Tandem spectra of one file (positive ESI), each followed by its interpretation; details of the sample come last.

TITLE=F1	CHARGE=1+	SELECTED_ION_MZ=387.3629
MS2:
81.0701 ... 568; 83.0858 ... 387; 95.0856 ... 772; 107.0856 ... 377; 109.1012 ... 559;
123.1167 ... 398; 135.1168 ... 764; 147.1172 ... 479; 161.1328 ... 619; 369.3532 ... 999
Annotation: Ion C27H47O+, likely [M+H]+ of C27H46O; structure open. Class: Steroids and steroid derivatives. RT 0.4 min.
Annotated peaks: 81.0701: C6H9+; 83.0858: C6H11+; 95.0856: C7H11+; 107.0856: C8H11+; 109.1012: C8H13+; 123.1167: C9H15+; 135.1168: C10H15+; 147.1172: C11H15+; 161.1328: C12H17+; 369.3532: C27H45+ (H2O lost)
Ranked candidates for C27H46O [M+H]+: Cholestan-3-One, CC(C)CCCC(C)C1CCC2C3CCC4CC(=O)CCC4(C)C3CCC12C 0.17; CC(C)CCCC(C)C1CCC2C3CCC4CC(O)CCC45CC35CCC12C 0.05; other 0.78

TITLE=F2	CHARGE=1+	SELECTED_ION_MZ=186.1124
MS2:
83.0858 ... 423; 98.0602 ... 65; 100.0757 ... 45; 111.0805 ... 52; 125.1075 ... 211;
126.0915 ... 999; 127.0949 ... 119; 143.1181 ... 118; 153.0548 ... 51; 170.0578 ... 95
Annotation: Composition C9H16NO3+; not identified further. RT 0.5 min.
Annotated peaks: 83.0858: C6H11+; 98.0602: C5H8NO+ (C4H8O2 lost); 100.0757: C5H10NO+ (C4H6O2 lost); 111.0805: C7H11O+ (C2H5NO2 lost); 126.0915: C7H12NO+ (C2H4O2 lost)

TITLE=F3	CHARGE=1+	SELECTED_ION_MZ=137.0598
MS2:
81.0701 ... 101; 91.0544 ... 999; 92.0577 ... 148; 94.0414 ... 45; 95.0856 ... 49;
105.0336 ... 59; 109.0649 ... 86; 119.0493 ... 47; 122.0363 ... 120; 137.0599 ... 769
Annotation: Composition C8H9O2+; not identified further. RT 0.5 min.
Annotated peaks: 81.0701: C6H9+ (C2O2 lost); 91.0544: C7H7+ (CH2O2 lost); 105.0336: C7H5O+ (CH4O lost); 109.0649: C7H9O+ (CO lost); 119.0493: C8H7O+ (H2O lost); 122.0363: C7H6O2+•; 137.0599: C8H9O2+ (precursor)

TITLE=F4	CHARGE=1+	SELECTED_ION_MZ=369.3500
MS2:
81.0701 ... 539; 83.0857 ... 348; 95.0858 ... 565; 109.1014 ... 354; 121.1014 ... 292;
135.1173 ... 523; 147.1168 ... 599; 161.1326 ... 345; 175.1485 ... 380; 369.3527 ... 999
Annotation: Composition C27H45+; not identified further. RT 0.5 min.
Annotated peaks: 81.0701: C6H9+; 83.0857: C6H11+; 95.0858: C7H11+; 109.1014: C8H13+; 121.1014: C9H13+; 135.1173: C10H15+; 147.1168: C11H15+; 161.1326: C12H17+; 175.1485: C13H19+; 369.3527: C27H45+ (precursor)

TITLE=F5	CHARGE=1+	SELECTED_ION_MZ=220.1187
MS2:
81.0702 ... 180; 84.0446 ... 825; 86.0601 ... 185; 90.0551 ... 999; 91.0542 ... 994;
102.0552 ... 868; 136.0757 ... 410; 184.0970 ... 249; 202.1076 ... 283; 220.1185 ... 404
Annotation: Composition C9H18NO5+; not identified further. RT 0.5 min.
Annotated peaks: 81.0702: C6H9+; 84.0446: C4H6NO+; 86.0601: C4H8NO+; 90.0551: C3H8NO2+; 91.0542: C7H7+; 102.0552: C4H8NO2+; 136.0757: C8H10NO+ (CH8O4 lost); 184.0970: C9H14NO3+ (2 H2O lost); 202.1076: C9H16NO4+ (H2O lost); 220.1185: C9H18NO5+ (precursor)

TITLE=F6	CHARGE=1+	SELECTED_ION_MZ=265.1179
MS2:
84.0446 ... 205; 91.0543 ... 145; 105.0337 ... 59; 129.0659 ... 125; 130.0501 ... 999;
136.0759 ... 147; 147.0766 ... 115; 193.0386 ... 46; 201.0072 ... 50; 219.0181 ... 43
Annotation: Phenylacetylglutamine, C13H16N2O4, [M+H]+, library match (level 2). SMILES NC(=O)CCC(NC(=O)Cc1ccccc1)C(=O)O Regioisomers cannot be ruled out by MS2. RT 0.6 min.
Annotated peaks: 84.0446: C4H6NO+; 91.0543: C7H7+ benzyl/tropylium; 129.0659: C5H9N2O2+; 130.0501: C5H8NO3+; 136.0759: C8H10NO+; 147.0766: C5H11N2O3+

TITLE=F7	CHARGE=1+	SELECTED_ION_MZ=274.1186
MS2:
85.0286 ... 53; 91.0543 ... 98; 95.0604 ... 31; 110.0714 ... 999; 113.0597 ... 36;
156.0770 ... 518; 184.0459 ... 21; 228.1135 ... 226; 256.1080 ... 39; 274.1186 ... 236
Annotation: [M+H]+ of C14H15N3O3; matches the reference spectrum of O=C(Cc1ccccc1)NC(Cc1cnc[nH]1)C(=O)O. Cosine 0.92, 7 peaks. RT 0.6 min.
Annotated peaks: 91.0543: C7H7+ benzyl/tropylium; 95.0604: C5H7N2+; 110.0714: C5H8N3+ histidine immonium; 156.0770: C6H10N3O2+; 228.1135: C13H14N3O+ (CH2O2 lost); 256.1080: C14H14N3O2+ (H2O lost); 274.1186: C14H16N3O3+ (precursor)

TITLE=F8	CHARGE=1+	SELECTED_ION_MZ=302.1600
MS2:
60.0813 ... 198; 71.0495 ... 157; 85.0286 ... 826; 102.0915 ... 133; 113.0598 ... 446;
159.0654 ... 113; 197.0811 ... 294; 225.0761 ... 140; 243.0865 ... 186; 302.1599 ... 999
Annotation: Lipid: CAR 7:2;O2 (C14H23NO6, [M+H]+). RT 0.6 min.
Annotated peaks: 60.0813: C3H10N+; 71.0495: C4H7O+; 85.0286: C4H5O2+; 102.0915: C5H12NO+; 113.0598: C6H9O2+; 159.0654: C7H11O4+; 197.0811: C10H13O4+; 225.0761: C11H13O5+ (C3H11NO lost); 243.0865: C11H15O6+ (C3H9N lost); 302.1599: C14H24NO6+ (precursor)

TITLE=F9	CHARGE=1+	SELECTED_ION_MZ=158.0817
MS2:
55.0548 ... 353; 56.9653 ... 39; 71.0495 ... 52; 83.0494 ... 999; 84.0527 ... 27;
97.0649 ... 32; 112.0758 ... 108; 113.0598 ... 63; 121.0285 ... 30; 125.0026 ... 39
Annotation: Composition C7H12NO3+; not identified further. RT 0.6 min.
Annotated peaks: 55.0548: C4H7+; 71.0495: C4H7O+ (C3H5NO2 lost); 83.0494: C5H7O+ (C2H5NO2 lost); 112.0758: C6H10NO+ (CH2O2 lost); 113.0598: C6H9O2+ (CH3NO lost)

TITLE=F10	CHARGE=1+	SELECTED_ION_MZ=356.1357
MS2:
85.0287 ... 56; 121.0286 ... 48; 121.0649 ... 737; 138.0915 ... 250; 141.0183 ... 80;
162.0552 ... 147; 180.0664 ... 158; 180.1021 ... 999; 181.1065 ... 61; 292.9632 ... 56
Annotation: Ion C16H22NO8+, likely [M+H]+ of C16H21NO8; structure open. RT 0.7 min.
Annotated peaks: 85.0287: C4H5O2+; 121.0286: C7H5O2+; 121.0649: C8H9O+; 138.0915: C8H12NO+; 141.0183: C6H5O4+; 162.0552: C9H8NO2+; 180.0664: C9H10NO3+; 180.1021: C10H14NO2+
Ranked candidates for C16H21NO8 [M+H]+: CC(=O)NCCc1ccc(OC2OC(C(=O)O)C(O)C(O)C2O)cc1 (in silico) 0.21; other 0.79

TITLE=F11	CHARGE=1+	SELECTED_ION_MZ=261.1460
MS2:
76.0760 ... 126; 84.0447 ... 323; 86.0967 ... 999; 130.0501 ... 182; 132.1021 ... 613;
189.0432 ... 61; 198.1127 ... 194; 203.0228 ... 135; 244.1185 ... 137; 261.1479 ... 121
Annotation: Level 3: C11H20N2O5 | [M+H]+ | gamma-Glutamylleucine or isomer | O=C(O)C(CC(C)C)NC(=O)CCC(N)C(=O)O. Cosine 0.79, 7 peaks. RT 0.7 min.
Annotated peaks: 84.0447: C4H6NO+; 86.0967: C5H12N+; 130.0501: C5H8NO3+; 132.1021: C6H14NO2+; 198.1127: C10H16NO3+ (CH5NO2 lost); 244.1185: C11H18NO5+ (NH3 lost)

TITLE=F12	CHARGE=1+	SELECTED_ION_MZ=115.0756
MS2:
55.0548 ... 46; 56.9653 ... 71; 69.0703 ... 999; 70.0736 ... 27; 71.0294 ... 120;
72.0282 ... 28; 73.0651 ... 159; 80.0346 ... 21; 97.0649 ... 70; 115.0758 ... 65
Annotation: Ion C6H11O2+, likely [M+H]+ of C6H10O2; structure open. RT 0.7 min.
Annotated peaks: 55.0548: C4H7+ (C2H4O2 lost); 69.0703: C5H9+ (CH2O2 lost); 73.0651: C4H9O+ (C2H2O lost); 97.0649: C6H9O+ (H2O lost); 115.0758: C6H11O2+ (precursor)
Ranked candidates for C6H10O2 [M+H]+: Caprolactone, O=C1CCCCCO1 0.16; 5-Hexanolide, CC1CCCC(=O)O1 0.11; Gamma-Caprolactone, CCC1CCC(=O)O1 0.05; other 0.68

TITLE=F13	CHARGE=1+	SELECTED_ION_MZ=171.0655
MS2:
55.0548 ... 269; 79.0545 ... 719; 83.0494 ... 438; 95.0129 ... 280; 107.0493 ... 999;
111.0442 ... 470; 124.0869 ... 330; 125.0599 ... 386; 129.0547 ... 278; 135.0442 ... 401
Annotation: Composition C8H11O4+; not identified further. RT 0.7 min.
Annotated peaks: 55.0548: C4H7+; 79.0545: C6H7+ (C2H4O4 lost); 83.0494: C5H7O+ (C3H4O3 lost); 95.0129: C5H3O2+ (C3H8O2 lost); 107.0493: C7H7O+ (CH2O2 + H2O lost); 111.0442: C6H7O2+ (C2H4O2 lost); 125.0599: C7H9O2+ (CH2O2 lost); 129.0547: C6H9O3+ (C2H2O lost); 135.0442: C8H7O2+ (2 H2O lost)

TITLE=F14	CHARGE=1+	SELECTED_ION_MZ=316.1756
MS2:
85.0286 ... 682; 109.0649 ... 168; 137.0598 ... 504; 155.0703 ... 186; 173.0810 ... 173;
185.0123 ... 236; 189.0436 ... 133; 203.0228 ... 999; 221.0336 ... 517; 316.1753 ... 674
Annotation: Level 3: CAR 8:2;O2 | C15H25NO6 | [M+H]+. Only the carbons, unsaturation and extra oxygens of the chain are known. RT 0.7 min.
Annotated peaks: 85.0286: C4H5O2+; 109.0649: C7H9O+; 137.0598: C8H9O2+; 155.0703: C8H11O3+; 173.0810: C8H13O4+; 316.1753: C15H26NO6+ (precursor)

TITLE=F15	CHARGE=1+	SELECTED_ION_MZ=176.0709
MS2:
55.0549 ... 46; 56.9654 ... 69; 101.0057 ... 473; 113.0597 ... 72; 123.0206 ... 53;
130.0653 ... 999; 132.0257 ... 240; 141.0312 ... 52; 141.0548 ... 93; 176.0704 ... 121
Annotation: Ion C10H10NO2+, likely [M+H]+ of C10H9NO2; structure open. RT 0.7 min.
Annotated peaks: 55.0549: C4H7+; 130.0653: C9H8N+ (CH2O2 lost); 176.0704: C10H10NO2+ (precursor)
Ranked candidates for C10H9NO2 [M+H]+: Indole-3-acetic acid, O=C(O)Cc1c[nH]c2ccccc12 0.36; 1H-indol-3-ylmethyl formate, O=COCc1c[nH]c2ccccc12 0.04; other 0.60

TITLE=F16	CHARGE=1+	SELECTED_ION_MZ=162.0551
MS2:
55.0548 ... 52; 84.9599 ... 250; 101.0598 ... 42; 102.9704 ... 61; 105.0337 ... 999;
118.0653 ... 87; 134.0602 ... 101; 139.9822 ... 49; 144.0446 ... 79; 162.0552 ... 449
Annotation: Composition C9H8NO2+; not identified further. RT 0.7 min.
Annotated peaks: 105.0337: C7H5O+ (C2H3NO lost); 118.0653: C8H8N+ (CO2 lost); 134.0602: C8H8NO+ (CO lost); 144.0446: C9H6NO+ (H2O lost); 162.0552: C9H8NO2+ (precursor)

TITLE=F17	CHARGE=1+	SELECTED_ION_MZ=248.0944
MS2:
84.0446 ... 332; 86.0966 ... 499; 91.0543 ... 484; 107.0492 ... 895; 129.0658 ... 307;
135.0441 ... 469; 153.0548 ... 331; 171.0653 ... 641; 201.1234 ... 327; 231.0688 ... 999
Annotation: Composition C10H18NO4S+; not identified further. RT 0.7 min.
Annotated peaks: 91.0543: C7H7+; 107.0492: C7H7O+; 135.0441: C8H7O2+; 153.0548: C8H9O3+ (C2H9NOS lost); 171.0653: C8H11O4+ (C2H7NS lost); 231.0688: C10H15O4S+ (NH3 lost)

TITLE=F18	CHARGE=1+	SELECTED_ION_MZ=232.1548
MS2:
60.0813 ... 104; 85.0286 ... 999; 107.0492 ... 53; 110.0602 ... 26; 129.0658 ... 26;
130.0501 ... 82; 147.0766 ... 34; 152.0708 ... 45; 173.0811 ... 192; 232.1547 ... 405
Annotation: Fragments are those of a acylcarnitine. Mass fits CAR 4:0, C11H21NO4, as [M+H]+. Branching and the place of the chain on the backbone are not determined. RT 0.8 min.
Annotated peaks: 60.0813: C3H10N+; 85.0286: C4H5O2+; 107.0492: C7H7O+; 130.0501: C5H8NO3+; 152.0708: C8H10NO2+ (C3H12O2 lost); 173.0811: C8H13O4+ (C3H9N lost); 232.1547: C11H22NO4+ (precursor)

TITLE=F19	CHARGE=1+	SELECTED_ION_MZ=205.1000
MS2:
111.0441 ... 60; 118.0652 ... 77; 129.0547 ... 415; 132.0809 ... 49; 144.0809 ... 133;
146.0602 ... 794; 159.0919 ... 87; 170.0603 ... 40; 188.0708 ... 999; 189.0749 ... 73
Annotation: Ion C11H13N2O2+, likely [M+H]+ of C11H12N2O2; structure open. RT 0.8 min.
Annotated peaks: 111.0441: C6H7O2+ (C5H6N2 lost); 118.0652: C8H8N+ (C3H5NO2 lost); 132.0809: C9H10N+ (C2H3NO2 lost); 144.0809: C10H10N+ (CH3NO2 lost); 146.0602: C9H8NO+ (C2H5NO lost); 159.0919: C10H11N2+ (CH2O2 lost); 188.0708: C11H10NO2+ (NH3 lost)

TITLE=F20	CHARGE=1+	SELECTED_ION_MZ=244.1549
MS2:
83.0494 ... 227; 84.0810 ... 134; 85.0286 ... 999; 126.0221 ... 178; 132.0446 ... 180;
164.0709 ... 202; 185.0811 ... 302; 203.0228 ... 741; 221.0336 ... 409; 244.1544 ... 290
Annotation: Lipid: CAR 5:1 (C12H21NO4, [M+H]+). Double-bond position and branching are not determined. RT 0.9 min.
Annotated peaks: 83.0494: C5H7O+; 84.0810: C5H10N+; 85.0286: C4H5O2+; 132.0446: C8H6NO+; 164.0709: C9H10NO2+ (C3H12O2 lost); 185.0811: C9H13O4+ (C3H9N lost); 244.1544: C12H22NO4+ (precursor)

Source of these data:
Source: Homo sapiens
Mass spectrometer: Q Exactive
Method: C18 positive ESI, Q Exactive
Extract: methanol
Clinical group: healthy
Material: urine
Data set: Amerindians UrbanizationGradient
